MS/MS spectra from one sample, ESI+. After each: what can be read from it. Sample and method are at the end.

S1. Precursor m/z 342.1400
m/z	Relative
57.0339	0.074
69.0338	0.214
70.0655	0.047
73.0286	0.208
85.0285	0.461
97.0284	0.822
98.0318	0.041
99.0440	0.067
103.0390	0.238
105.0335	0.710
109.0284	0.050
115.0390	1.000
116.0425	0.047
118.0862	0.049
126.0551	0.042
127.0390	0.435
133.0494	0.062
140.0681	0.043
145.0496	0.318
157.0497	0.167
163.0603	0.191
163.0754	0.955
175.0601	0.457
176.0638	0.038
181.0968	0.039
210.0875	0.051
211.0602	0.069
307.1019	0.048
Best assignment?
Likely formula C12H20O10 ([M+NH4]+, ion C12H24NO10+). Confidence 0.97. Retention time: 0.4 min.
Peaks: 57.0339 = C3H5O+ | 69.0338 = C4H5O+ | 73.0286 = C3H5O2+ | 85.0285 = C4H5O2+ | 97.0284 = C5H5O2+ | 99.0440 = C5H7O2+ | 103.0390 = C4H7O3+ | 105.0335 = C7H5O+ | 109.0284 = C6H5O2+ | 115.0390 = C5H7O3+ | 127.0390 = C6H7O3+ | 133.0494 = C5H9O4+ | 145.0496 = C6H9O4+ | 157.0497 = C7H9O4+ | 163.0603 = C6H11O5+ | 163.0754 = C10H11O2+ | 175.0601 = C7H11O5+ | 211.0602 = C10H11O5+ | 307.1019 = C12H19O9+

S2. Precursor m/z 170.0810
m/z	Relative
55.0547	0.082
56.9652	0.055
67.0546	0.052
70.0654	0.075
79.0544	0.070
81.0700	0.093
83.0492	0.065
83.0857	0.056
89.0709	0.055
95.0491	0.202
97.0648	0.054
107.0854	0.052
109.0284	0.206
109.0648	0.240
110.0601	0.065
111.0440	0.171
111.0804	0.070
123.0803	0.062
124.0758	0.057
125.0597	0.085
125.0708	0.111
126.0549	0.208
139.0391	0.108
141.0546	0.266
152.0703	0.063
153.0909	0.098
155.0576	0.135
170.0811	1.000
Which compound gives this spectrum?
Composition C8H12NO3+; not identified further. Confidence 1.00. Retention time: 0.4 min.
Peaks: 55.0547 = C4H7+ | 67.0546 = C5H7+ | 70.0654 = C4H8N+ | 79.0544 = C6H7+ | 81.0700 = C6H9+ | 83.0492 = C5H7O+ | 83.0857 = C6H11+ | 95.0491 = C6H7O+ | 97.0648 = C6H9O+ | 109.0284 = C6H5O2+ | 109.0648 = C7H9O+ | 110.0601 = C6H8NO+ | 111.0440 = C6H7O2+ | 111.0804 = C7H11O+ | 124.0758 = C7H10NO+ | 125.0597 = C7H9O2+ | 126.0549 = C6H8NO2+ | 139.0391 = C7H7O3+ | 141.0546 = C7H9O3+ | 152.0703 = C8H10NO2+ | 155.0576 = C7H9NO3+• | 170.0811 = C8H12NO3+ precursor

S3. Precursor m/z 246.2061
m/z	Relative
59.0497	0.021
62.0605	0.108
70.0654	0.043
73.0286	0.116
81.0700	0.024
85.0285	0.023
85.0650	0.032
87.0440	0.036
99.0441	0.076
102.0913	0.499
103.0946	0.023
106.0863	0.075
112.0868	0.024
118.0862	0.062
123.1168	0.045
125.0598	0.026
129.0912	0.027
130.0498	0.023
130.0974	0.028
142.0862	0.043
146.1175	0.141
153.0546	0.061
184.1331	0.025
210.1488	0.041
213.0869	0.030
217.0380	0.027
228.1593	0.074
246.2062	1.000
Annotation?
Composition C13H28NO3+; not identified further. Confidence 0.92. Retention time: 0.4 min.
Peaks: 59.0497 = C3H7O+ | 73.0286 = C3H5O2+ | 81.0700 = C6H9+ | 85.0285 = C4H5O2+ | 85.0650 = C5H9O+ | 87.0440 = C4H7O2+ | 99.0441 = C5H7O2+ | 123.1168 = C9H15+ | 125.0598 = C7H9O2+ | 129.0912 = C7H13O2+ | 184.1331 = C10H18NO2+ | 246.2062 = C13H28NO3+ precursor

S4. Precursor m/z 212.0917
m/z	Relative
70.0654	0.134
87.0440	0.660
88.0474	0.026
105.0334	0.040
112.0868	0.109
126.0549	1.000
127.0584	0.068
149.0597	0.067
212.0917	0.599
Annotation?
Composition C10H14NO4+; not identified further. Confidence 0.99. Retention time: 0.4 min.
Chance of each structure for C10H13NO4 [M+H]+: 4-(3-hydroxy-2-methyl-4-oxo-1-pyridinyl)butanoic acid, Cc1c(O)c(=O)ccn1CCCC(=O)O 0.27 | none of these 0.73
Peaks: 70.0654 = C4H8N+ | 87.0440 = C4H7O2+ | 126.0549 = C6H8NO2+ | 149.0597 = C9H9O2+ | 212.0917 = C10H14NO4+ precursor

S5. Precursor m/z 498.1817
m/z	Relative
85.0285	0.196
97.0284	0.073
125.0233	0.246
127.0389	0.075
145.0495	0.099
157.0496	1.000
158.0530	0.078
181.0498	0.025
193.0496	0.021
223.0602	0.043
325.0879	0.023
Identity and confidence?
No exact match. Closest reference: Orcinol gentiobioside, Cc1cc(O)cc(OC2OC(COC3OC(CO)C(O)C(O)C3O)C(O)C(O)C2O)c1 ([M+NH4]+ 466.1919), shifted by +31.9898 (+O2). (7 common, 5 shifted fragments) Likely C19H28O14, observed as [M+NH4]+. The link is tentative. Retention time: 0.4 min.
Peaks: 85.0285 = C4H5O2+ | 97.0284 = C5H5O2+ | 127.0389 = C6H7O3+ | 145.0495 = C6H9O4+ | 157.0496 = C7H9O4+ | 181.0498 = C9H9O4+ | 223.0602 = C11H11O5+

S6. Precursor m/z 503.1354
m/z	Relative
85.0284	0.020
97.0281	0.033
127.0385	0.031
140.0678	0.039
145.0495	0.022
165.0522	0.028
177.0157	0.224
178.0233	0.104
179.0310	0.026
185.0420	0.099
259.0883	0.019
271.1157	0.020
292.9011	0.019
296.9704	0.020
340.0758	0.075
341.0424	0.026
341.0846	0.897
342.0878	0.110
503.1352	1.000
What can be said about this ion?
Likely formula C19H28O14 ([M+Na]+, ion C19H28NaO14+). Likely class: Organooxygen compounds. Confidence 0.98. Retention time: 0.4 min.
Chance of each structure for C19H28O14 [M+Na]+: COc1cc(O)cc(OC2OC(CO)C(O)C(O)C2O)c1OC1OC(CO)C(O)C(O)C1O (in silico) 0.11 | COc1c(OC2OC(CO)C(O)C(O)C2O)ccc(OC2OC(CO)C(O)C(O)C2O)c1O (in silico) 0.04 | COc1cc(OC2OC(CO)C(O)C(O)C2O)cc(O)c1OC1OC(CO)C(O)C(O)C1O (in silico) 0.04 | none of these 0.81
Peaks: 177.0157 = C7H6NaO4+ | 178.0233 = C7H7NaO4+• | 185.0420 = C6H10NaO5+ | 341.0846 = C13H18NaO9+ | 503.1352 = C19H28NaO14+ precursor

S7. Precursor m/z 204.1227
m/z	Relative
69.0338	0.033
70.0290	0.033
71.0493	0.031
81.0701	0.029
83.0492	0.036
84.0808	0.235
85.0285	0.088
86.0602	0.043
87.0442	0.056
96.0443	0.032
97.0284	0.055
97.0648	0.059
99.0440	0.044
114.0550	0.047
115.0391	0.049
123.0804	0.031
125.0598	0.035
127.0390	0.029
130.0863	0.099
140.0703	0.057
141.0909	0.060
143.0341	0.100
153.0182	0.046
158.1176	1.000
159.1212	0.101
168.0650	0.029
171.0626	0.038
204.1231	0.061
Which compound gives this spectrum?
Composition C9H18NO4+; not identified further. Likely class: Carboxylic acids and derivatives. Confidence 1.00. Retention time: 0.4 min.
Peaks: 84.0808 = C5H10N+ | 85.0285 = C4H5O2+ | 86.0602 = C4H8NO+ | 87.0442 = C4H7O2+ | 97.0284 = C5H5O2+ | 97.0648 = C6H9O+ | 99.0440 = C5H7O2+ | 114.0550 = C5H8NO2+ | 115.0391 = C5H7O3+ | 130.0863 = C6H12NO2+ | 140.0703 = C7H10NO2+ | 141.0909 = C8H13O2+ | 158.1176 = C8H16NO2+ | 204.1231 = C9H18NO4+ precursor

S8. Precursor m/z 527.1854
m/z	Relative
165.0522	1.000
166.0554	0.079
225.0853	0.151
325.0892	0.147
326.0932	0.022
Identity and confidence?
No annotation. Retention time: 0.4 min.

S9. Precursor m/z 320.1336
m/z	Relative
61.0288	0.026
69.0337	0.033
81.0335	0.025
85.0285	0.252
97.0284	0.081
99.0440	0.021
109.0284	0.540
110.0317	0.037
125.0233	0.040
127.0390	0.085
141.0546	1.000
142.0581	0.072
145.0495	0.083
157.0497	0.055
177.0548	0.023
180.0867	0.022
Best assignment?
Likely formula C13H18O8 ([M+NH4]+, ion C13H22NO8+). Likely class: Organooxygen compounds. Confidence 1.00. Retention time: 0.5 min.
Chance of each structure for C13H18O8 [M+NH4]+: Methoxybenzenediol + O-Hex, COc1cc(O)ccc1OC1OC(CO)C(O)C(O)C1O 0.26 | COc1cc(O)cc(OC2OC(CO)C(O)C(O)C2O)c1 0.13 | Tachioside, COc1cc(OC2OC(CO)C(O)C(O)C2O)ccc1O 0.12 | COc1ccc(O)c(OC2OC(CO)C(O)C(O)C2O)c1 0.07 | COc1c(O)cccc1OC1OC(CO)C(O)C(O)C1O 0.06 | none of these 0.36
Peaks: 85.0285 = C4H5O2+ | 97.0284 = C5H5O2+ | 109.0284 = C6H5O2+ | 127.0390 = C6H7O3+ | 141.0546 = C7H9O3+ | 145.0495 = C6H9O4+ | 157.0497 = C7H9O4+

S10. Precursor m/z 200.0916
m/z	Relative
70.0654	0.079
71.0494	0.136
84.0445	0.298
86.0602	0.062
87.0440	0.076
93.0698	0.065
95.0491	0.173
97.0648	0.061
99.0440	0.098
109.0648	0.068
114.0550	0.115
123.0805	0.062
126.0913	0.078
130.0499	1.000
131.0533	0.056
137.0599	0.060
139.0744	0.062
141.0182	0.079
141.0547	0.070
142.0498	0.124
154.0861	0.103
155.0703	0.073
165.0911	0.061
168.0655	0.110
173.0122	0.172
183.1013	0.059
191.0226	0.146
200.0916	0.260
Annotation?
Likely formula C9H13NO4 ([M+H]+, ion C9H14NO4+). Confidence 0.83. Retention time: 0.5 min.
Chance of each structure for C9H13NO4 [M+H]+: 1-butanoyl-5-oxopyrrolidine-2-carboxylic acid, CCCC(=O)N1C(=O)CCC1C(=O)O 0.10 | none of these 0.90
Peaks: 70.0654 = C4H8N+ | 71.0494 = C4H7O+ | 84.0445 = C4H6NO+ | 86.0602 = C4H8NO+ | 87.0440 = C4H7O2+ | 93.0698 = C7H9+ | 95.0491 = C6H7O+ | 97.0648 = C6H9O+ | 99.0440 = C5H7O2+ | 109.0648 = C7H9O+ | 114.0550 = C5H8NO2+ | 126.0913 = C7H12NO+ | 130.0499 = C5H8NO3+ | 137.0599 = C8H9O2+ | 139.0744 = C8H11O2+ | 141.0182 = C6H5O4+ | 141.0547 = C7H9O3+ | 142.0498 = C6H8NO3+ | 154.0861 = C8H12NO2+ | 155.0703 = C8H11O3+ | 168.0655 = C8H10NO3+ | 200.0916 = C9H14NO4+ precursor

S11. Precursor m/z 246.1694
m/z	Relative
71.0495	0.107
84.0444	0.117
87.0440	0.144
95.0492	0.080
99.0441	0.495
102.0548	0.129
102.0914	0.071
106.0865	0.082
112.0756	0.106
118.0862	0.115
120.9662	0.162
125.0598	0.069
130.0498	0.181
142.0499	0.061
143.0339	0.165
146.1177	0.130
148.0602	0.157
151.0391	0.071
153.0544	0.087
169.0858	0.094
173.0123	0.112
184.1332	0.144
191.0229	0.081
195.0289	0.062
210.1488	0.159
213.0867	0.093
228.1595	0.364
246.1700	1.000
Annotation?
Composition C12H24NO4+; not identified further. Confidence 0.98. Retention time: 0.5 min.
Peaks: 71.0495 = C4H7O+ | 84.0444 = C4H6NO+ | 87.0440 = C4H7O2+ | 95.0492 = C6H7O+ | 99.0441 = C5H7O2+ | 102.0548 = C4H8NO2+ | 102.0914 = C5H12NO+ | 106.0865 = C4H12NO2+ | 112.0756 = C6H10NO+ | 118.0862 = C5H12NO2+ | 125.0598 = C7H9O2+ | 130.0498 = C5H8NO3+ | 146.1177 = C7H16NO2+ | 148.0602 = C5H10NO4+ | 169.0858 = C9H13O3+ | 184.1332 = C10H18NO2+ | 210.1488 = C12H20NO2+ | 228.1595 = C12H22NO3+ | 246.1700 = C12H24NO4+ precursor

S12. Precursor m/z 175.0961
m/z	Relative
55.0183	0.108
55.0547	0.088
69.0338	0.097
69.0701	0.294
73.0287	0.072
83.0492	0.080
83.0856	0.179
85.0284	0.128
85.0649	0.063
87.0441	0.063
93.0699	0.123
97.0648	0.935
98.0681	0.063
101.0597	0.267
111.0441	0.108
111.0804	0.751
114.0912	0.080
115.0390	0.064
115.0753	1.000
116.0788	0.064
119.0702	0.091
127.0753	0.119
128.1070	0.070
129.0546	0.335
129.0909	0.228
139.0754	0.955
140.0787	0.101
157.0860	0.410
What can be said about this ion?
Composition C8H15O4+; not identified further. Confidence 1.00. Retention time: 0.5 min.
Peaks: 55.0183 = C3H3O+ | 55.0547 = C4H7+ | 69.0338 = C4H5O+ | 69.0701 = C5H9+ | 73.0287 = C3H5O2+ | 83.0492 = C5H7O+ | 83.0856 = C6H11+ | 85.0284 = C4H5O2+ | 85.0649 = C5H9O+ | 87.0441 = C4H7O2+ | 93.0699 = C7H9+ | 97.0648 = C6H9O+ | 101.0597 = C5H9O2+ | 111.0441 = C6H7O2+ | 111.0804 = C7H11O+ | 115.0390 = C5H7O3+ | 115.0753 = C6H11O2+ | 119.0702 = C5H11O3+ | 127.0753 = C7H11O2+ | 129.0546 = C6H9O3+ | 129.0909 = C7H13O2+ | 139.0754 = C8H11O2+ | 157.0860 = C8H13O3+

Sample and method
Organism or sample type: Homo sapiens
MS platform: Q Exactive
Sample: time: day 3; extract: ethanol-water (9:1); material: oral cavity swab; method: C18 reverse phase, positive ESI, Q Exactive
Keywords: SEED, untargeted metabolomics, fecal
